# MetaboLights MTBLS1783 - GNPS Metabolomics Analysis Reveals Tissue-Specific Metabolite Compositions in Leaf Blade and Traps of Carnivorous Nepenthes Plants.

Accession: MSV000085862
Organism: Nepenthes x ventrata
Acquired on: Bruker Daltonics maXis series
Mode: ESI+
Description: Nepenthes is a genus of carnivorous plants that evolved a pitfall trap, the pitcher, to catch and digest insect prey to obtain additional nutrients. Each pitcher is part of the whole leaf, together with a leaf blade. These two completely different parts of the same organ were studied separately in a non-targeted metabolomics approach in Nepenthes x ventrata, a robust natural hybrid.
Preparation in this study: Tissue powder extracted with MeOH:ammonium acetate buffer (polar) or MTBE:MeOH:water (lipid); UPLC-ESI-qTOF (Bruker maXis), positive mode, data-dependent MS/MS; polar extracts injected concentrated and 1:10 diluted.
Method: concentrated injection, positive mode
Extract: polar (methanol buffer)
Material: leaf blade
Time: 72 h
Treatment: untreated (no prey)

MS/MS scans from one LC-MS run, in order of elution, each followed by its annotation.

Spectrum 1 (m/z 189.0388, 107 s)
44.9965;11 "CHO2+"
45.0334;46 "C2H5O+"
45.0495;7
55.0176;35 "C3H3O+"
57.0334;100 "C3H5O+"
73.0286;23 "C3H5O2+"
83.0120;7 "C4H3O2+"
101.0235;21 "C4H5O3+"
115.0399;9
157.0147;11
Best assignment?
C7H9O6+; most likely C7H8O6 as [M+H]+. No structure assigned.
Structure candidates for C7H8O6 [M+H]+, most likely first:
5-(1-hydroxy-2-methoxyethyl)oxolane-2,3,4-trione, COCC(O)C1OC(=O)C(=O)C1=O: 0.05
COC1=C(O)C(=O)OC1C(=O)CO (in silico): 0.04
COC(=O)C1OC(=O)C(O)=C1OC (in silico): 0.04
none of these: 0.87

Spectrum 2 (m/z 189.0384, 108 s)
45.0330;58 "C2H5O+"
55.0177;100 "C3H3O+"
57.0338;81 "C3H5O+"
59.0384;13
59.0575;9
73.0287;19 "C3H5O2+"
83.0123;12 "C4H3O2+"
87.0447;10 "C4H7O2+"
101.0237;41 "C4H5O3+"
115.0383;11 "C5H7O3+"
What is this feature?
C7H9O6+; most likely C7H8O6 as [M+H]+. No structure assigned.
Structure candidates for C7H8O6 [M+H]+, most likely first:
5-(1-hydroxy-2-methoxyethyl)oxolane-2,3,4-trione, COCC(O)C1OC(=O)C(=O)C1=O: 0.05
COC1=C(O)C(=O)OC1C(=O)CO (in silico): 0.04
COC(=O)C1OC(=O)C(O)=C1OC (in silico): 0.04
none of these: 0.87

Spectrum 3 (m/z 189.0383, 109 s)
45.0330;50 "C2H5O+"
55.0177;100 "C3H3O+"
57.0341;99 "C3H5O+"
59.0119;16 "C2H3O2+"
71.0138;18
73.0278;14 "C3H5O2+"
101.0235;50 "C4H5O3+"
111.0079;10 "C5H3O3+"
115.0373;13
157.0136;42 "C6H5O5+"
What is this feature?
C7H9O6+; most likely C7H8O6 as [M+H]+. No structure assigned.
Structure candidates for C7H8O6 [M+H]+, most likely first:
5-(1-hydroxy-2-methoxyethyl)oxolane-2,3,4-trione, COCC(O)C1OC(=O)C(=O)C1=O: 0.05
COC1=C(O)C(=O)OC1C(=O)CO (in silico): 0.04
COC(=O)C1OC(=O)C(O)=C1OC (in silico): 0.04
none of these: 0.87

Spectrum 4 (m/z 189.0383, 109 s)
45.0335;29 "C2H5O+"
55.0183;87 "C3H3O+"
57.0338;100 "C3H5O+"
71.0130;9 "C3H3O2+"
73.0277;50 "C3H5O2+"
101.0233;38 "C4H5O3+"
119.0352;15
129.0181;12 "C5H5O4+"
157.0116;25
159.0210;10
What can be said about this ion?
C7H9O6+; most likely C7H8O6 as [M+H]+. No structure assigned.
Structure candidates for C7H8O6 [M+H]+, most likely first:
5-(1-hydroxy-2-methoxyethyl)oxolane-2,3,4-trione, COCC(O)C1OC(=O)C(=O)C1=O: 0.05
COC1=C(O)C(=O)OC1C(=O)CO (in silico): 0.04
COC(=O)C1OC(=O)C(O)=C1OC (in silico): 0.04
none of these: 0.87

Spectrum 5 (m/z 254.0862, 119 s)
45.0330;19 "C2H5O+"
71.0120;20 "C3H3O2+"
129.0181;16 "C5H5O4+"
131.0345;35 "C5H7O4+"
141.0199;25
143.0328;15 "C6H7O4+"
157.0488;16 "C7H9O4+"
159.0278;100 "C6H7O5+"
189.0394;15 "C7H9O6+"
219.0500;17 "C8H11O7+"
Best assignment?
C8H16NO8+; most likely C8H12O8 as [M+NH4]+. No structure assigned.
Structure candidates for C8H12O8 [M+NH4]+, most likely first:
COC(=O)C(O)C(O)(CC(=O)O)C(=O)OC: 0.11
COC(=O)C1OC(O)C(O)OC1C(=O)OC (in silico): 0.04
none of these: 0.85

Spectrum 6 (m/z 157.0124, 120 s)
45.0334;6
55.0169;27 "C3H3O+"
68.9963;71 "C3HO2+"
70.0009;5
83.0129;5 "C4H3O2+"
110.9114;6
111.0071;100 "C5H3O3+"
112.0143;15 "C5H4O3+•"
132.9589;5
139.0011;24
Best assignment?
C6H5O5+; most likely C6H4O5 as [M+H]+. No structure assigned.
Structure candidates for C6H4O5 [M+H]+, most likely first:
4-hydroxy-6-oxopyran-2-carboxylic acid, O=C(O)c1cc(O)cc(=O)o1: 0.09
2-hydroxy-6-oxopyran-4-carboxylic acid, O=C(O)c1cc(O)oc(=O)c1: 0.09
4-hydroxy-6-oxopyran-3-carboxylic acid, O=C(O)c1coc(=O)cc1O: 0.06
none of these: 0.76

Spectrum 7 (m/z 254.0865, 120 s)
55.0171;16 "C3H3O+"
71.0124;24 "C3H3O2+"
131.0345;52 "C5H7O4+"
145.0473;20
159.0284;100 "C6H7O5+"
161.0426;16
189.0352;21
191.0529;17
203.0547;17
219.0505;29 "C8H11O7+"
Which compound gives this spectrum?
C8H16NO8+; most likely C8H12O8 as [M+NH4]+. No structure assigned.
Structure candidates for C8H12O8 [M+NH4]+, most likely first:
COC(=O)C(O)C(O)(CC(=O)O)C(=O)OC: 0.11
COC(=O)C1OC(O)C(O)OC1C(=O)OC (in silico): 0.04
none of these: 0.85

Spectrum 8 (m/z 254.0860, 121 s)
59.0485;16 "C3H7O+"
71.0122;36 "C3H3O2+"
85.0283;16 "C4H5O2+"
129.0189;17 "C5H5O4+"
131.0336;80 "C5H7O4+"
159.0289;100 "C6H7O5+"
160.0332;16
191.0542;17 "C7H11O6+"
203.0520;17
219.0486;38 "C8H11O7+"
Which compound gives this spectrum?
C8H16NO8+; most likely C8H12O8 as [M+NH4]+. No structure assigned.
Structure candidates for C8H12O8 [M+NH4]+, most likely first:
COC(=O)C(O)C(O)(CC(=O)O)C(=O)OC: 0.11
COC(=O)C1OC(O)C(O)OC1C(=O)OC (in silico): 0.04
none of these: 0.85

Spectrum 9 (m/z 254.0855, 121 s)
59.0122;14 "C2H3O2+"
103.0374;15
131.0349;71
133.0498;16 "C5H9O4+"
141.0178;22 "C6H5O4+"
143.0358;13
159.0288;100 "C6H7O5+"
173.0411;14
191.0537;12 "C7H11O6+"
219.0503;30 "C8H11O7+"
What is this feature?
C8H16NO8+; most likely C8H12O8 as [M+NH4]+. No structure assigned.
Structure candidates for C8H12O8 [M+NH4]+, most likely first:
COC(=O)C(O)C(O)(CC(=O)O)C(=O)OC: 0.11
COC(=O)C1OC(O)C(O)OC1C(=O)OC (in silico): 0.04
none of these: 0.85

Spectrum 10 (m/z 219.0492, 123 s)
45.0332;48 "C2H5O+"
61.0286;21 "C2H5O2+"
70.9628;11
71.0130;100 "C3H3O2+"
75.0439;18 "C3H7O2+"
101.0209;9
103.0396;13 "C4H7O3+"
127.0026;15 "C5H3O4+"
131.0341;28 "C5H7O4+"
159.0275;23 "C6H7O5+"
What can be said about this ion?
C8H11O7+; most likely C8H10O7 as [M+H]+. No structure assigned.
Structure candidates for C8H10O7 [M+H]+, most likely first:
dimethyl (2S,3S)-3-hydroxy-5-oxooxolane-2,3-dicarboxylate, COC(=O)C1OC(=O)CC1(O)C(=O)OC (in silico): 0.07
COC(=O)C(O)C1OC(=O)C(OC)=C1O (in silico): 0.03
none of these: 0.90

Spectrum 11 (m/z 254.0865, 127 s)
71.0129;35 "C3H3O2+"
85.0296;9
117.0161;9
129.0187;18 "C5H5O4+"
131.0339;29 "C5H7O4+"
145.0505;11
157.0150;10
159.0286;100 "C6H7O5+"
191.0563;11
219.0514;12
Identity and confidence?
C8H16NO8+; most likely C8H12O8 as [M+NH4]+. No structure assigned.
Structure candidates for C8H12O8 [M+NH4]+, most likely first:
COC(=O)C(O)C(O)(CC(=O)O)C(=O)OC: 0.11
COC(=O)C1OC(O)C(O)OC1C(=O)OC (in silico): 0.04
none of these: 0.85

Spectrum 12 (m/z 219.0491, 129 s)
45.0333;50 "C2H5O+"
55.0174;23 "C3H3O+"
59.0128;20 "C2H3O2+"
59.0517;12
71.0132;100 "C3H3O2+"
75.0440;25 "C3H7O2+"
101.0227;10 "C4H5O3+"
103.0391;24 "C4H7O3+"
131.0344;52 "C5H7O4+"
159.0271;27
Best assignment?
C8H11O7+; most likely C8H10O7 as [M+H]+. No structure assigned.
Structure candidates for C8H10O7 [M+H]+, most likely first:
dimethyl (2S,3S)-3-hydroxy-5-oxooxolane-2,3-dicarboxylate, COC(=O)C1OC(=O)CC1(O)C(=O)OC (in silico): 0.07
COC(=O)C(O)C1OC(=O)C(OC)=C1O (in silico): 0.03
none of these: 0.90

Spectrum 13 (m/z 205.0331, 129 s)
45.0332;42 "C2H5O+"
55.0178;100 "C3H3O+"
59.0494;21 "C3H7O+"
61.0281;20 "C2H5O2+"
83.0123;52 "C4H3O2+"
96.0444;20
101.0593;37
115.0393;19 "C5H7O3+"
124.0160;19 "C6H4O3+•"
145.0131;21 "C5H5O5+"
What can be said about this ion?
Ion formula C7H9O7+; adduct and structure open.

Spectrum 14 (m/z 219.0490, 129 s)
45.0343;20 "C2H5O+"
59.0132;29 "C2H3O2+"
59.0498;12 "C3H7O+"
61.0282;11 "C2H5O2+"
71.0130;100 "C3H3O2+"
75.0437;24 "C3H7O2+"
103.0398;20
127.0023;12 "C5H3O4+"
131.0343;21 "C5H7O4+"
159.0286;17 "C6H7O5+"
Identity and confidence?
Ion formula C8H11O7+; adduct and structure open.

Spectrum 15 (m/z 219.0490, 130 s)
45.0329;14 "C2H5O+"
55.0174;7 "C3H3O+"
59.0127;24 "C2H3O2+"
68.9978;10 "C3HO2+"
71.0126;100 "C3H3O2+"
72.0157;7
75.0445;13 "C3H7O2+"
103.0378;9 "C4H7O3+"
131.0337;29 "C5H7O4+"
159.0290;17 "C6H7O5+"
What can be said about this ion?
C8H11O7+; most likely C8H10O7 as [M+H]+. No structure assigned.
Structure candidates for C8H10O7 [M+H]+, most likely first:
dimethyl (2S,3S)-3-hydroxy-5-oxooxolane-2,3-dicarboxylate, COC(=O)C1OC(=O)CC1(O)C(=O)OC (in silico): 0.07
COC(=O)C(O)C1OC(=O)C(OC)=C1O (in silico): 0.03
none of these: 0.90

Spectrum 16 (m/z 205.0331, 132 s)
45.0336;57 "C2H5O+"
55.0177;100 "C3H3O+"
59.0123;20 "C2H3O2+"
59.0493;16 "C3H7O+"
71.0143;16
83.0154;20
87.0447;18 "C4H7O2+"
89.0230;28 "C3H5O3+"
142.0885;15
145.0135;31 "C5H5O5+"
Annotation?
Ion formula C7H9O7+; adduct and structure open.

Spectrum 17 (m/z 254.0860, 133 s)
71.0124;33 "C3H3O2+"
85.0277;12 "C4H5O2+"
103.0384;15 "C4H7O3+"
131.0337;32 "C5H7O4+"
145.0488;20 "C6H9O4+"
157.0481;16
159.0288;100 "C6H7O5+"
160.0338;11
191.0534;12
219.0503;15 "C8H11O7+"
Best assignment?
C8H16NO8+; most likely C8H12O8 as [M+NH4]+. No structure assigned.
Structure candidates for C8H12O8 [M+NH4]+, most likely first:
COC(=O)C(O)C(O)(CC(=O)O)C(=O)OC: 0.11
COC(=O)C1OC(O)C(O)OC1C(=O)OC (in silico): 0.04
none of these: 0.85

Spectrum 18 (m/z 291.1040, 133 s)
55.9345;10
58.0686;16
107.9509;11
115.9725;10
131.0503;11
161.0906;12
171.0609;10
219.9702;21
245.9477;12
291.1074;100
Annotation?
Unassigned.

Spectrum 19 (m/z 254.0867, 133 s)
59.0121;7 "C2H3O2+"
71.0129;32 "C3H3O2+"
103.0399;11
131.0342;48 "C5H7O4+"
145.0503;9
157.0499;16 "C7H9O4+"
159.0281;100 "C6H7O5+"
160.0316;7
191.0530;16
219.0486;17 "C8H11O7+"
Which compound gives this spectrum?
C8H16NO8+; most likely C8H12O8 as [M+NH4]+. No structure assigned.
Structure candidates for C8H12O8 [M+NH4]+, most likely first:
COC(=O)C(O)C(O)(CC(=O)O)C(=O)OC: 0.11
COC(=O)C1OC(O)C(O)OC1C(=O)OC (in silico): 0.04
none of these: 0.85

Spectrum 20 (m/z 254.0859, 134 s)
45.0342;10 "C2H5O+"
71.0129;30 "C3H3O2+"
85.0277;7 "C4H5O2+"
103.0378;13 "C4H7O3+"
131.0341;43 "C5H7O4+"
145.0489;11 "C6H9O4+"
157.0503;16
159.0279;100 "C6H7O5+"
191.0538;13 "C7H11O6+"
219.0492;19 "C8H11O7+"
Identity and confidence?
C8H16NO8+; most likely C8H12O8 as [M+NH4]+. No structure assigned.
Structure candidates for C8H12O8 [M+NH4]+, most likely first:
COC(=O)C(O)C(O)(CC(=O)O)C(=O)OC: 0.11
COC(=O)C1OC(O)C(O)OC1C(=O)OC (in silico): 0.04
none of these: 0.85

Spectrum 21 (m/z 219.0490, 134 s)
45.0334;20 "C2H5O+"
59.0124;17 "C2H3O2+"
61.0300;11
71.0128;100 "C3H3O2+"
72.0165;7
75.0440;9 "C3H7O2+"
103.0389;16 "C4H7O3+"
131.0333;30 "C5H7O4+"
141.0189;11 "C6H5O4+"
159.0289;19 "C6H7O5+"
Identity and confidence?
C8H11O7+; most likely C8H10O7 as [M+H]+. No structure assigned.
Structure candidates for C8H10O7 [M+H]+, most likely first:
dimethyl (2S,3S)-3-hydroxy-5-oxooxolane-2,3-dicarboxylate, COC(=O)C1OC(=O)CC1(O)C(=O)OC (in silico): 0.07
COC(=O)C(O)C1OC(=O)C(OC)=C1O (in silico): 0.03
none of these: 0.90

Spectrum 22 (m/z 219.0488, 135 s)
45.0332;22 "C2H5O+"
59.0129;17 "C2H3O2+"
61.0287;8 "C2H5O2+"
68.9968;7 "C3HO2+"
71.0129;100 "C3H3O2+"
75.0447;16 "C3H7O2+"
103.0386;13 "C4H7O3+"
111.0070;6 "C5H3O3+"
131.0331;28 "C5H7O4+"
159.0293;21 "C6H7O5+"
What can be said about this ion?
Ion formula C8H11O7+; adduct and structure open.

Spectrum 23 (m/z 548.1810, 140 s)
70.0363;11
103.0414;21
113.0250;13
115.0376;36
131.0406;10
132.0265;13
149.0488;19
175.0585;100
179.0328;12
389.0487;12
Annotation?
Unknown.

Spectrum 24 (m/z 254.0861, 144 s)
59.0125;11 "C2H3O2+"
71.0125;34 "C3H3O2+"
103.0381;20 "C4H7O3+"
131.0338;41 "C5H7O4+"
141.0177;9 "C6H5O4+"
145.0502;16 "C6H9O4+"
157.0482;12
159.0278;100 "C6H7O5+"
173.0460;11
219.0480;31
What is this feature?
C8H16NO8+; most likely C8H12O8 as [M+NH4]+. No structure assigned.
Structure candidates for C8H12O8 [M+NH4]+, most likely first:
COC(=O)C(O)C(O)(CC(=O)O)C(=O)OC: 0.11
COC(=O)C1OC(O)C(O)OC1C(=O)OC (in silico): 0.04
none of these: 0.85

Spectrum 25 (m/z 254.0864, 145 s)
59.0129;6 "C2H3O2+"
59.0499;7 "C3H7O+"
71.0123;35 "C3H3O2+"
85.0275;6 "C4H5O2+"
131.0330;39 "C5H7O4+"
132.0383;9
141.0194;18
145.0495;7 "C6H9O4+"
157.0494;7 "C7H9O4+"
159.0285;100 "C6H7O5+"
Which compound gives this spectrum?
C8H16NO8+; most likely C8H12O8 as [M+NH4]+. No structure assigned.
Structure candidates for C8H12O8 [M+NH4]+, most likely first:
COC(=O)C(O)C(O)(CC(=O)O)C(=O)OC: 0.11
COC(=O)C1OC(O)C(O)OC1C(=O)OC (in silico): 0.04
none of these: 0.85

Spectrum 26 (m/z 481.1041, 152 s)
84.0441;28 "C4H6NO+"
122.0257;41
130.0503;25 "C5H8NO3+"
184.0599;17
199.0710;16
231.0430;26
251.0657;12
352.0623;100 "C12H11FN7O3S+"
353.0634;14
481.1056;28 "precursor"
Annotation?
Best formula C17H17FN8O6S as [M+H]+; not identified further.

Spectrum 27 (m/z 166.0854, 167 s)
77.0393;19 "C6H5+"
91.0538;17 "C7H7+"
103.0549;14 "C8H7+"
105.0453;17
107.0500;19
120.0807;100 "C8H10N+"
121.0639;7 "C8H9O+"
139.0220;5
141.0108;6
150.9621;5
What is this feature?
C9H12NO2+; most likely C9H11NO2 as [M+H]+. No structure assigned.
Structure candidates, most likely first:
Phenylalanine, NC(Cc1ccccc1)C(=O)O as [M+H]+: 0.21
Cinnamic acid, O=C(O)C=Cc1ccccc1 as [M+NH4]+: 0.07
none of these: 0.72

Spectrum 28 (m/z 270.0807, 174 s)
47.0500;6
73.0651;6 "C4H9O+"
75.0435;6 "C3H7O2+"
87.0431;14 "C4H7O2+"
103.0389;18 "C4H7O3+"
131.0348;15
161.0446;59 "C6H9O5+"
182.0550;6
217.0341;100 "C8H9O7+"
218.0381;14
What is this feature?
C8H16NO9+; most likely C8H12O9 as [M+NH4]+. No structure assigned.

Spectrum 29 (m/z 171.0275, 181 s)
68.9989;6
92.0522;7
98.0700;9
109.0288;8 "C6H5O2+"
125.0229;5 "C6H5O3+"
152.8921;5
153.0174;100 "C7H5O4+"
153.0482;11
171.0279;12 "precursor"
Best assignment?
C7H7O5+; most likely C7H6O5 as [M+H]+. No structure assigned.
Structure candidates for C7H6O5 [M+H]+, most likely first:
Gallic acid, O=C(O)c1cc(O)c(O)c(O)c1: 0.37
Phloroglucinol carboxylic acid, O=C(O)c1c(O)cc(O)cc1O: 0.09
2,3,4-Trihydroxybenzoic acid, O=C(O)c1ccc(O)c(O)c1O: 0.03
none of these: 0.51

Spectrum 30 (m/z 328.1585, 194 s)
69.0742;11
72.0516;10
73.0309;10
85.0283;19 "C4H5O2+"
89.0594;100 "C4H9O2+"
103.0755;13 "C5H11O2+"
127.0382;12 "C6H7O3+"
131.0682;33
137.1499;14
149.0803;41 "C6H13O4+"
What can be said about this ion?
C12H26NO9+; most likely C12H22O9 as [M+NH4]+. No structure assigned.
